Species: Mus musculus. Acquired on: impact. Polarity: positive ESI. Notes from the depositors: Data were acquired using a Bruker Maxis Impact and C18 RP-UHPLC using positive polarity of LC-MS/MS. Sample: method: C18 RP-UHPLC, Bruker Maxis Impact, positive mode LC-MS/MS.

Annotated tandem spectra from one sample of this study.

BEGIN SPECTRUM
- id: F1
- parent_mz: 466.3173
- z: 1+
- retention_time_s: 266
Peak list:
mass:145.101 | ab:246 | id:C11H13+; mass:147.117 | ab:427 | id:C11H15+; mass:158.082 | ab:255; mass:159.118 | ab:442 | id:C12H15+; mass:161.133 | ab:401 | id:C12H17+; mass:199.149 | ab:296; mass:213.164 | ab:284 | id:C16H21+; mass:227.143 | ab:230 | id:C16H19O+;
mass:319.242 | ab:470 | id:C24H31+; mass:335.238 | ab:410 | id:C24H31O+; mass:337.253 | ab:1000 | id:C24H33O+; mass:338.253 | ab:216; mass:355.265 | ab:534; mass:412.283 | ab:327 | id:C26H38NO3+ (3 H2O lost)
END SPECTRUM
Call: [M+H]+ of C26H43NO6: glycohyocholic acid, CC(CCC(=O)NCC(=O)O)C1CCC2C3C(O)C(O)C4CC(O)CCC4(C)C3CCC12C, or an isomer much like it.
Possible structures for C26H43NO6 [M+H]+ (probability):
glycohyocholic acid, CC(CCC(=O)NCC(=O)O)C1CCC2C3C(O)C(O)C4CC(O)CCC4(C)C3CCC12C: 0.24
CC(CCC(=O)NCC(=O)O)C1CCC2C3CC(O)C4CC(O)CCC4(C)C3CC(O)C12C: 0.10
CC(CCC(=O)NCC(=O)O)C1CCC2C3(O)CCC4CC(O)CCC4(C)C3CC(O)C12C: 0.05
CC12CCC3C(CCC4CCC(O)C(O)C43C)C1CCC2C(CO)CCC(=O)NCC(=O)O: 0.04
CC(CCC(=O)NCC(=O)O)C1CCC2C3CC(O)C4(O)CC(O)CCC4(C)C3CCC12C: 0.04
not listed: 0.53

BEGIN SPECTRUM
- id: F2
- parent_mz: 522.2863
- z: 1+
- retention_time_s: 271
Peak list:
mass:148.004 | ab:1000; mass:150.001 | ab:77; mass:327.201 | ab:73; mass:337.254 | ab:135; mass:339.269 | ab:79; mass:345.204 | ab:392 | id:C19H30NaO4+; mass:469.310 | ab:107; mass:486.267 | ab:621;
mass:487.268 | ab:166; mass:502.269 | ab:77; mass:504.276 | ab:226 | id:C26H43NNaO5S+ (H2O lost); mass:505.281 | ab:117 | id:C26H44NNaO5S+•; mass:520.269 | ab:110; mass:522.291 | ab:94 | id:C26H45NNaO6S+ precursor
END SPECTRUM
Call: Likely formula C26H45NO6S ([M+Na]+, ion C26H45NNaO6S+). Likely class: Steroids and steroid derivatives.
Possible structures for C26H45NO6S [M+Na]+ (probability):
Taurodeoxycholic acid, CC(CCC(=O)NCCS(=O)(=O)O)C1CCC2C3CCC4CC(O)CCC4(C)C3CC(O)C12C: 0.28
Taurochenodeoxycholic acid, CC(CCC(=O)NCCS(=O)(=O)O)C1CCC2C3C(O)CC4CC(O)CCC4(C)C3CCC12C: 0.09
CC(CCC(=O)NCCS(=O)(=O)O)C1CCC2C1C(C)CC1C2C(O)CC2CC(O)CCC21C: 0.07
not listed: 0.56

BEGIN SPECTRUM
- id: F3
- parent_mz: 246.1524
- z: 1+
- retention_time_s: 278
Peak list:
mass:58.996 | ab:150; mass:81.069 | ab:103 | id:C6H9+; mass:83.085 | ab:85 | id:C6H11+; mass:86.990 | ab:110 | id:C3H3OS+; mass:87.026 | ab:89 | id:C4H7S+; mass:101.042 | ab:65 | id:C5H9S+; mass:104.999 | ab:102; mass:116.054 | ab:149;
mass:142.159 | ab:1000 | id:C9H20N+; mass:143.163 | ab:86; mass:183.119 | ab:65 | id:C11H19S+ (CH5NO2 lost); mass:200.147 | ab:641 | id:C11H22NS+ (CH2O2 lost); mass:229.126 | ab:221 | id:C12H21O2S+ (NH3 lost); mass:246.152 | ab:184 | id:C12H24NO2S+ precursor
END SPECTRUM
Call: Ion formula C12H24NO2S+; adduct and structure open.

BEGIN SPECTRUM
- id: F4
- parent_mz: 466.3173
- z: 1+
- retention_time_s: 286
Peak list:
mass:126.022 | ab:209; mass:158.081 | ab:229 | id:C7H12NO3+; mass:159.117 | ab:156 | id:C12H15+; mass:199.149 | ab:206 | id:C15H19+; mass:201.164 | ab:199 | id:C15H21+; mass:209.133 | ab:228 | id:C16H17+; mass:213.164 | ab:230 | id:C16H21+; mass:227.143 | ab:319 | id:C16H19O+;
mass:227.180 | ab:144; mass:319.243 | ab:380 | id:C24H31+; mass:337.253 | ab:745 | id:C24H33O+; mass:338.257 | ab:241; mass:412.286 | ab:1000 | id:C26H38NO3+ (3 H2O lost); mass:413.290 | ab:335
END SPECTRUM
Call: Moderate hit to glycocholic acid, CC(CCC(O)=NCC(=O)O)C1CCC2C3C(O)CC4CC(O)CCC4(C)C3CC(O)C12C; C26H43NO6 as [M+H]+. The formula is firmer than the structure. The isomer glycohyocholic acid (CC(CCC(=O)NCC(=O)O)C1CCC2C3C(O)C(O)C4CC(O)CCC4(C)C3CCC12C) fits about as well.

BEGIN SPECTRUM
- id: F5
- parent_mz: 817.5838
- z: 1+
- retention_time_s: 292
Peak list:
mass:245.154 | ab:56 | id:C16H21O2+; mass:271.170 | ab:61 | id:C18H23O2+; mass:335.237 | ab:125 | id:C24H31O+; mass:337.252 | ab:100 | id:C24H33O+; mass:353.248 | ab:473 | id:C24H33O2+; mass:354.251 | ab:189; mass:355.264 | ab:1000 | id:C24H35O2+; mass:356.267 | ab:267;
mass:371.259 | ab:218 | id:C24H35O3+; mass:372.262 | ab:86; mass:373.274 | ab:642 | id:C24H37O3+; mass:374.278 | ab:173; mass:389.269 | ab:192 | id:C24H37O4+; mass:390.273 | ab:87
END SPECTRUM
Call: Ion formula C48H81O10+; adduct and structure open.
Possible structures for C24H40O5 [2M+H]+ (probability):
Muricholic acid, CC(CCC(=O)O)C1CCC2C3C(O)C(O)C4CC(O)CCC4(C)C3CCC12C: 0.30
CC(CCC(=O)O)C1CCC2C3C(O)CC4CC(O)CCC4(C)C3C(O)CC12C: 0.07
not listed: 0.63
